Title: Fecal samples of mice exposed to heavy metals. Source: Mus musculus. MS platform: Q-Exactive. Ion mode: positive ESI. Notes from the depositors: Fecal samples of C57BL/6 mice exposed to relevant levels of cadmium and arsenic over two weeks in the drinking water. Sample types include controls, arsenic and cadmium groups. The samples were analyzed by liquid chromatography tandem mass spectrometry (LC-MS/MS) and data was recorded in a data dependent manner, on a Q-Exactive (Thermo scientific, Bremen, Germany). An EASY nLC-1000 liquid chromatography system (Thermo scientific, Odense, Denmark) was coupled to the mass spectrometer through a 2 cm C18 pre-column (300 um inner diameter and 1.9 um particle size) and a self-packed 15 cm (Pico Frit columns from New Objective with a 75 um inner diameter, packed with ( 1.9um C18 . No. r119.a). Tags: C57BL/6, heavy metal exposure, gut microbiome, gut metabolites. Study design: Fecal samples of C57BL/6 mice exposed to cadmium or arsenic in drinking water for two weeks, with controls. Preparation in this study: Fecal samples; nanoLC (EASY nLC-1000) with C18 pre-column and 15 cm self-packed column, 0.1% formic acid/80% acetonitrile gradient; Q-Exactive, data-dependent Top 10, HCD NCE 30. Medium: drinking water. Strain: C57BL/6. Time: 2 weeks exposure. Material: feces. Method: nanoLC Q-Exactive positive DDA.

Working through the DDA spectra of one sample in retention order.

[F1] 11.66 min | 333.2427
85.0655:44.8 [C5H9O+]  145.1016:47.1 [C11H13+]  159.1172:44.5 [C12H15+]  215.1438:43.0 [C15H19O+]  269.1910:45.7 [C19H25O+]  271.2063:46.8 [C19H27O+]  279.2112:50.1 [C21H27+]  287.2014:55.8 [C19H27O2+]
297.2216:100.0 [C21H29O+]  315.2321:69.2 [C21H31O2+]
Annotation?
C21H33O3+; most likely C21H32O3 as [M+H]+. No structure assigned.
Ranked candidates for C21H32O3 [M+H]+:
  Alfaxalone, CC(=O)C1CCC2C3CCC4CC(O)CCC4(C)C3C(=O)CC12C 30%
  CC(=O)C1CCC2C3CCC4CC(=O)CC(O)C4(C)C3CCC12C 11%
  CC(=O)C1CCC2C3CC(=O)C4CC(O)CCC4(C)C3CCC12C 9%
  12-hydroxypregnane-3,20-dione, CC(=O)C1CCC2C3CCC4CC(=O)CCC4(C)C3CC(O)C12C 7%
  CC(=O)C1CCC2C3CCC4CCC(=O)CC4(C)C3C(O)CC12C 6%
  something else 37%

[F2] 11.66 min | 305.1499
81.0707:19.7 [C6H9+]  86.0971:100.0 [C5H12N+]  93.0706:14.2 [C7H9+]  95.0862:23.3 [C7H11+]  109.1018:18.3 [C8H13+]  135.1173:11.6 [C10H15+]  146.0604:73.2 [C9H8NO+]  149.1329:12.0 [C11H17+]
174.0555:33.4 [C10H8NO2+]  259.1447:56.7 [C15H19N2O2+]
What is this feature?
C16H21N2O4+; most likely C16H20N2O4 as [M+H]+. No structure assigned.
Ranked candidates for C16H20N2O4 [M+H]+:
  CCC(C)C(NC(=O)CC1C(=O)Nc2ccccc21)C(=O)O (in silico) 12%
  something else 88%

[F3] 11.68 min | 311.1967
70.0660:100.0 [C4H8N+]  71.0863:4.1 [C5H11+]  81.0707:6.6 [C6H9+]  99.0811:5.8 [C6H11O+]  168.1387:52.9 [C10H18NO+]  196.1339:15.1 [C11H18NO2+]
Identity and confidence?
C16H27N2O4+; most likely C16H26N2O4 as [M+H]+. No structure assigned.
Ranked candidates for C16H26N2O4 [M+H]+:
  CCCCCC(=O)N1CCCC1C(=O)N1CCCC1C(=O)O (in silico) 16%
  something else 84%

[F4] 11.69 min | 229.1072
81.0707:20.6 [C6H9+]  109.0653:100.0 [C7H9O+]  111.0446:12.5 [C6H7O2+]  123.0809:21.5 [C8H11O+]  133.1016:6.9 [C10H13+]  147.1172:9.8  169.0864:35.4 [C9H13O3+]  175.1487:6.4
193.1228:7.1  211.1122:10.6
Annotation?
C11H17O5+; most likely C11H16O5 as [M+H]+. No structure assigned.

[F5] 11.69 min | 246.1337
81.0706:11.3 [C6H9+]  83.0499:5.5 [C5H7O+]  109.0653:97.9 [C7H9O+]  111.0446:15.7 [C6H7O2+]  123.0809:16.8 [C8H11O+]  141.0915:5.3 [C8H13O2+]  169.0862:100.0 [C9H13O3+]  187.0970:7.2 [C9H15O4+]
193.1229:7.2  211.1333:5.0
What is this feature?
C11H20NO5+; most likely C11H16O5 as [M+NH4]+. No structure assigned.
